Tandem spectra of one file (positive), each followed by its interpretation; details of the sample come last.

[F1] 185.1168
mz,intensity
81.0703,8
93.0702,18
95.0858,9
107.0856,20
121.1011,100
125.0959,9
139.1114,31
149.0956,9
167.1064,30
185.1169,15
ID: Composition C10H17O3+; not identified further. (p = 0.99). RT 461 s.
Fragment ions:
  81.0703: C6H9+
  93.0702: C7H9+
  95.0858: C7H11+
  107.0856: C8H11+
  121.1011: C9H13+
  125.0959: C8H13O+
  139.1114: C9H15O+
  149.0956: C10H13O+
  167.1064: C10H15O2+
  185.1169: C10H17O3+ (precursor)

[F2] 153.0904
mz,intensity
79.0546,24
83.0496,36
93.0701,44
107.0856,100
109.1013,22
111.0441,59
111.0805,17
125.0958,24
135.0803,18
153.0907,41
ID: Composition C9H13O2+; not identified further. (p = 0.99). RT 462 s.
Fragment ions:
  79.0546: C6H7+
  83.0496: C5H7O+
  93.0701: C7H9+
  107.0856: C8H11+
  109.1013: C8H13+
  111.0441: C6H7O2+
  111.0805: C7H11O+
  125.0958: C8H13O+
  135.0803: C9H11O+
  153.0907: C9H13O2+ (precursor)

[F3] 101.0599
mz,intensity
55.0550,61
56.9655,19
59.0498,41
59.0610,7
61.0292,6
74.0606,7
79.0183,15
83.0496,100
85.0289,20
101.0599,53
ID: C5H9O2+; most likely C5H8O2 as [M+H]+. No structure assigned. (p = 0.99). RT 463 s.
Candidates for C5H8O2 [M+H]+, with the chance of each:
  35% Acetylacetone, CC(=O)CC(C)=O
  10% 4-Oxopentanal, CC(=O)CCC=O
  9% Glutaraldehyde, O=CCCCC=O
  46% not listed
Fragment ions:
  55.0550: C4H7+
  59.0498: C3H7O+
  61.0292: C2H5O2+
  83.0496: C5H7O+
  85.0289: C4H5O2+
  101.0599: C5H9O2+ (precursor)

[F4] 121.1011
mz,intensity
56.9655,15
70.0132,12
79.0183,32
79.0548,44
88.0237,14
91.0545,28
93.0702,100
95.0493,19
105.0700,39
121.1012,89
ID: Composition C9H13+; not identified further. (p = 0.93). RT 464 s.
Fragment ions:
  79.0548: C6H7+
  91.0545: C7H7+
  93.0702: C7H9+
  105.0700: C8H9+
  121.1012: C9H13+ (precursor)

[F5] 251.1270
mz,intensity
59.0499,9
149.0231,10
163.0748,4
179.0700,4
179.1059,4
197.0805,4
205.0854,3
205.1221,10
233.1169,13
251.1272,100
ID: Composition C14H19O4+; not identified further. (p = 0.99). RT 464 s.
Fragment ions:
  59.0499: C3H7O+
  149.0231: C8H5O3+
  163.0748: C10H11O2+
  179.0700: C10H11O3+
  179.1059: C11H15O2+
  197.0805: C10H13O4+
  205.0854: C12H13O3+
  205.1221: C13H17O2+
  233.1169: C14H17O3+
  251.1272: C14H19O4+ (precursor)

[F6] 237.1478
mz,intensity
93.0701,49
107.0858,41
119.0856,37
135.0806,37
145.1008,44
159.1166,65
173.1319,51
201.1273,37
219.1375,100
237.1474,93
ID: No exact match. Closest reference: Damsin, C=C1C(=O)OC2C1CCC(C)C1CCC(=O)C12C ([M+H]+ 249.1485), shifted by -12.0000 (-C). (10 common, 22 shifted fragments) Ion C14H21O3+, neutral C14H20O3. The formula is firmer than the structure. RT 464 s.
Fragment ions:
  93.0701: C7H9+
  107.0858: C8H11+
  119.0856: C9H11+
  135.0806: C9H11O+
  145.1008: C11H13+
  159.1166: C12H15+
  173.1319: C13H17+
  201.1273: C14H17O+
  219.1375: C14H19O2+
  237.1474: C14H21O3+ (precursor)

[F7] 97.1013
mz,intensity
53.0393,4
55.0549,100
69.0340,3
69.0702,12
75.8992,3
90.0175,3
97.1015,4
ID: Composition C7H13+; not identified further. (p = 0.99). RT 465 s.
Fragment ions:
  55.0549: C4H7+
  69.0702: C5H9+
  97.1015: C7H13+ (precursor)

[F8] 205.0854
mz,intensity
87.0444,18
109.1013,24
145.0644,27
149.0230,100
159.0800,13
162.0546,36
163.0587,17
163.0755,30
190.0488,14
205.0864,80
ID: Composition C12H13O3+; not identified further. (p = 0.99). RT 468 s.
Candidates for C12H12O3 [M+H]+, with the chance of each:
  28% 3-(acetoxymethyl)-6-methylbenzofuran, CC(=O)OCc1coc2cc(C)ccc12
  72% not listed
Fragment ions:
  87.0444: C4H7O2+
  145.0644: C10H9O+
  149.0230: C8H5O3+
  159.0800: C11H11O+
  163.0755: C10H11O2+
  205.0864: C12H13O3+ (precursor)

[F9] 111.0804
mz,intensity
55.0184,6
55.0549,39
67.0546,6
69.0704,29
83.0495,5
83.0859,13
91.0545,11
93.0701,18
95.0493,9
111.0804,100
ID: Composition C7H11O+; not identified further. (p = 0.97). RT 469 s.
Fragment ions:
  55.0184: C3H3O+
  55.0549: C4H7+
  67.0546: C5H7+
  69.0704: C5H9+
  83.0495: C5H7O+
  83.0859: C6H11+
  93.0701: C7H9+
  95.0493: C6H7O+
  111.0804: C7H11O+ (precursor)

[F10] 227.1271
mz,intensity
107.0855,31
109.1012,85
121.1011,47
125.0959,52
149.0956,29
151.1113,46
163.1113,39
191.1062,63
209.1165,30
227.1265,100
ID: C12H19O4+; most likely C12H18O4 as [M+H]+. No structure assigned. (p = 0.77). RT 469 s.
Fragment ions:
  107.0855: C8H11+
  109.1012: C8H13+
  121.1011: C9H13+
  125.0959: C8H13O+
  149.0956: C10H13O+
  151.1113: C10H15O+
  163.1113: C11H15O+
  191.1062: C12H15O2+
  209.1165: C12H17O3+
  227.1265: C12H19O4+ (precursor)

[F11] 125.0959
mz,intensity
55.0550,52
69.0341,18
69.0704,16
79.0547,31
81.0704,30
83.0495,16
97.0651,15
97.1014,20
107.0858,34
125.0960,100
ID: Composition C8H13O+; not identified further. (p = 1.00). RT 469 s.
Fragment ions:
  55.0550: C4H7+
  69.0341: C4H5O+
  69.0704: C5H9+
  79.0547: C6H7+
  81.0704: C6H9+
  83.0495: C5H7O+
  97.0651: C6H9O+
  97.1014: C7H13+
  107.0858: C8H11+
  125.0960: C8H13O+ (precursor)

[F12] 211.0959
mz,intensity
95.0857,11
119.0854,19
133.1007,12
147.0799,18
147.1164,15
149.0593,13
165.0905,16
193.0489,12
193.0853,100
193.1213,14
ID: Composition C11H15O4+; not identified further. (p = 1.00). RT 470 s.
Fragment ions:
  95.0857: C7H11+
  119.0854: C9H11+
  133.1007: C10H13+
  147.0799: C10H11O+
  149.0593: C9H9O2+
  165.0905: C10H13O2+
  193.0853: C11H13O3+

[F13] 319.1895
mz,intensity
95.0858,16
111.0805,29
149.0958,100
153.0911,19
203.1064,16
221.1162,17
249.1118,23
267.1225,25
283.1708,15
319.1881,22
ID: Composition C19H27O4+; not identified further. (p = 0.99). RT 470 s.
Fragment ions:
  95.0858: C7H11+
  111.0805: C7H11O+
  149.0958: C10H13O+
  153.0911: C9H13O2+
  203.1064: C13H15O2+
  221.1162: C13H17O3+
  249.1118: C14H17O4+
  283.1708: C19H23O2+
  319.1881: C19H27O4+ (precursor)

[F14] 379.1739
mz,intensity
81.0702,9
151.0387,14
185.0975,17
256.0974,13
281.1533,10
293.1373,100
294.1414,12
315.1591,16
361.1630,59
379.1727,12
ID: C20H27O7+; most likely C20H26O7 as [M+H]+. No structure assigned. (p = 0.91). RT 471 s.
Fragment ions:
  81.0702: C6H9+
  151.0387: C8H7O3+
  281.1533: C19H21O2+
  293.1373: C16H21O5+
  315.1591: C19H23O4+
  361.1630: C20H25O6+
  379.1727: C20H27O7+ (precursor)

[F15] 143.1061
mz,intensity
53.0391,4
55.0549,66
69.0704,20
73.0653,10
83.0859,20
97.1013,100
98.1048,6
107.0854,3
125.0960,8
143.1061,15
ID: Level 3: related to FA 9:2, with -C (-12.0000 Da). 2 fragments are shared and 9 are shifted. Ion C8H15O2+, neutral C8H14O2. The formula is firmer than the structure. RT 471 s.
Fragment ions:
  55.0549: C4H7+
  69.0704: C5H9+
  73.0653: C4H9O+
  83.0859: C6H11+
  97.1013: C7H13+
  107.0854: C8H11+
  125.0960: C8H13O+
  143.1061: C8H15O2+ (precursor)

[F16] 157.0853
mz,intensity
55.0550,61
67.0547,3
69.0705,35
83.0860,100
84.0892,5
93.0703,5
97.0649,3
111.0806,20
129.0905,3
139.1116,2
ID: Composition C8H13O3+; not identified further. (p = 1.00). RT 471 s.
Fragment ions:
  55.0550: C4H7+
  69.0705: C5H9+
  83.0860: C6H11+
  93.0703: C7H9+
  111.0806: C7H11O+

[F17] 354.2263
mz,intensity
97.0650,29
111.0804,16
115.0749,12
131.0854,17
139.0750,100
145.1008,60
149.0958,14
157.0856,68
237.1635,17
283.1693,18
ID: C19H32NO5+; most likely C19H28O5 as [M+NH4]+. No structure assigned. (p = 0.96). RT 472 s.
Fragment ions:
  97.0650: C6H9O+
  111.0804: C7H11O+
  115.0749: C6H11O2+
  131.0854: C10H11+
  139.0750: C8H11O2+
  145.1008: C11H13+
  149.0958: C10H13O+
  157.0856: C8H13O3+
  237.1635: C18H21+
  283.1693: C19H23O2+

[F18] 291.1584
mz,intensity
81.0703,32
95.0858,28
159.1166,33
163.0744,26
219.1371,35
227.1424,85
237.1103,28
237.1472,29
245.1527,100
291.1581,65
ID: Composition C17H23O4+; not identified further. (p = 0.99). RT 472 s.
Fragment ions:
  81.0703: C6H9+
  95.0858: C7H11+
  159.1166: C12H15+
  219.1371: C14H19O2+
  227.1424: C16H19O+
  245.1527: C16H21O2+
  291.1581: C17H23O4+ (precursor)

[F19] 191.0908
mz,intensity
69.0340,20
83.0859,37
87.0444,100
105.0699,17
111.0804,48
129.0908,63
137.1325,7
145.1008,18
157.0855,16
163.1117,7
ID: C8H15O5+; most likely C8H14O5 as [M+H]+. No structure assigned. (p = 0.92). RT 473 s.
Fragment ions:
  69.0340: C4H5O+
  83.0859: C6H11+
  87.0444: C4H7O2+
  111.0804: C7H11O+
  129.0908: C7H13O2+

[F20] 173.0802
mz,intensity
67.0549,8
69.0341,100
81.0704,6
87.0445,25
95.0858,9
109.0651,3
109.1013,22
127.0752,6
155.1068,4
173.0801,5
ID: Composition C8H13O4+; not identified further. (p = 0.99). RT 473 s.
Fragment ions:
  67.0549: C5H7+
  69.0341: C4H5O+
  81.0704: C6H9+
  87.0445: C4H7O2+
  95.0858: C7H11+
  127.0752: C7H11O2+
  173.0801: C8H13O4+ (precursor)

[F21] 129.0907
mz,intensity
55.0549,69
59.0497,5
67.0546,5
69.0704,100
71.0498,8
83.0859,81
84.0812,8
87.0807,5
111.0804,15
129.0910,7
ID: Composition C7H13O2+; not identified further. (p = 1.00). RT 474 s.
Fragment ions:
  55.0549: C4H7+
  59.0497: C3H7O+
  67.0546: C5H7+
  69.0704: C5H9+
  71.0498: C4H7O+
  83.0859: C6H11+
  87.0807: C5H11O+
  111.0804: C7H11O+
  129.0910: C7H13O2+ (precursor)

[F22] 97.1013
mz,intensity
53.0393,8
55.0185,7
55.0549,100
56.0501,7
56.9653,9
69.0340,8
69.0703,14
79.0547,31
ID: Composition C7H13+; not identified further. (p = 0.99). RT 476 s.
Fragment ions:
  53.0393: C4H5+
  55.0549: C4H7+
  69.0703: C5H9+

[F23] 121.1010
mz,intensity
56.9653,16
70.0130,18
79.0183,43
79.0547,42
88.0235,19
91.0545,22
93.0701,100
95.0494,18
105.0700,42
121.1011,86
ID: Composition C9H13+; not identified further. (p = 0.93). RT 476 s.
Fragment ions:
  79.0547: C6H7+
  91.0545: C7H7+
  93.0701: C7H9+
  105.0700: C8H9+
  121.1011: C9H13+ (precursor)

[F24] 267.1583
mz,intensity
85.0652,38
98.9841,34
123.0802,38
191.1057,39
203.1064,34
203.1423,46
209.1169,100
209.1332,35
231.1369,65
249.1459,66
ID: Composition C15H23O4+; not identified further. (p = 1.00). RT 477 s.
Candidates, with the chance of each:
  5% Dihydroartemisinin, CC1CCC2C(C)C(O)OC3OC4(C)CCC1C32OO4 as [M+H-H2O]+
  5% CC1=COC2OC3(C)CCC4C(C)CCC1C24OO3 as [M+H]+
  90% not listed
Fragment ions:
  85.0652: C5H9O+
  123.0802: C8H11O+
  203.1064: C13H15O2+
  203.1423: C14H19O+
  209.1169: C12H17O3+
  231.1369: C15H19O2+

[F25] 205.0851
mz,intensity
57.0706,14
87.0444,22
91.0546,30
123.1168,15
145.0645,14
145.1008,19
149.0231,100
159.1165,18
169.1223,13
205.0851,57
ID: Composition C12H13O3+; not identified further. (p = 0.99). RT 479 s.
Fragment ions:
  57.0706: C4H9+
  87.0444: C4H7O2+
  91.0546: C7H7+
  145.0645: C10H9O+
  149.0231: C8H5O3+
  205.0851: C12H13O3+ (precursor)

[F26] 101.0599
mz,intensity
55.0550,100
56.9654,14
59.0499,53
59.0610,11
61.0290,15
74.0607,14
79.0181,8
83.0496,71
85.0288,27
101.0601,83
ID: Composition C5H9O2+; not identified further. (p = 1.00). RT 479 s.
Fragment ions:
  55.0550: C4H7+
  59.0499: C3H7O+
  61.0290: C2H5O2+
  83.0496: C5H7O+
  85.0288: C4H5O2+
  101.0601: C5H9O2+ (precursor)

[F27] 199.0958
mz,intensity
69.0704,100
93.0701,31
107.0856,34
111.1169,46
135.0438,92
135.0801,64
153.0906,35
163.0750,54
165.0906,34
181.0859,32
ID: C10H15O4+; most likely C10H14O4 as [M+H]+. No structure assigned. (p = 0.91). RT 479 s.
Fragment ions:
  69.0704: C5H9+
  93.0701: C7H9+
  107.0856: C8H11+
  111.1169: C8H15+
  135.0438: C8H7O2+
  135.0801: C9H11O+
  153.0906: C9H13O2+
  163.0750: C10H11O2+
  181.0859: C10H13O3+

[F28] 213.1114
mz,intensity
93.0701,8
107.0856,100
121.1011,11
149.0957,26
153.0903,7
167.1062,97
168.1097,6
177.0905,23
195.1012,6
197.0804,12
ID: Composition C11H17O4+; not identified further. (p = 1.00). RT 480 s.
Fragment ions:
  93.0701: C7H9+
  107.0856: C8H11+
  121.1011: C9H13+
  149.0957: C10H13O+
  153.0903: C9H13O2+
  167.1062: C10H15O2+
  177.0905: C11H13O2+
  195.1012: C11H15O3+
  197.0804: C10H13O4+

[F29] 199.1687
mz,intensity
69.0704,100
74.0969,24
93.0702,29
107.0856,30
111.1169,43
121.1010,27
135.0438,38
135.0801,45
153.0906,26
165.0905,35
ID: Composition C12H23O2+; not identified further. (p = 1.00). RT 481 s.
Candidates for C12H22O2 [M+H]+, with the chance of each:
  4% 5-Dodecanolide, CCCCCCCC1CCCC(=O)O1
  3% 4-(2,2,3-trimethylcyclopentyl)butanoic acid, CC1CCC(CCCC(=O)O)C1(C)C
  93% not listed
Fragment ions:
  69.0704: C5H9+
  93.0702: C7H9+
  107.0856: C8H11+
  111.1169: C8H15+
  121.1010: C9H13+

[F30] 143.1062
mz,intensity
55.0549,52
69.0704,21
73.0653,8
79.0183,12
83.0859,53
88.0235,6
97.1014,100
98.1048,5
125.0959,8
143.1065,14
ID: C8H15O2+; most likely C8H14O2 as [M+H]+. No structure assigned. (p = 0.94). RT 482 s.
Candidates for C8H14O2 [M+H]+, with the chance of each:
  26% CCCC1CCCC(=O)O1
  13% gamma-Octanolactone, CCCCC1CCC(=O)O1
  3% 6,6-dimethyloxepan-2-one, CC1(C)CCCC(=O)OC1
  58% not listed
Fragment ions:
  55.0549: C4H7+
  69.0704: C5H9+
  73.0653: C4H9O+
  83.0859: C6H11+
  97.1014: C7H13+
  125.0959: C8H13O+
  143.1065: C8H15O2+ (precursor)

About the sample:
The study covers: Bacteria, Fungi
Instrument: Q Exactive Plus
Study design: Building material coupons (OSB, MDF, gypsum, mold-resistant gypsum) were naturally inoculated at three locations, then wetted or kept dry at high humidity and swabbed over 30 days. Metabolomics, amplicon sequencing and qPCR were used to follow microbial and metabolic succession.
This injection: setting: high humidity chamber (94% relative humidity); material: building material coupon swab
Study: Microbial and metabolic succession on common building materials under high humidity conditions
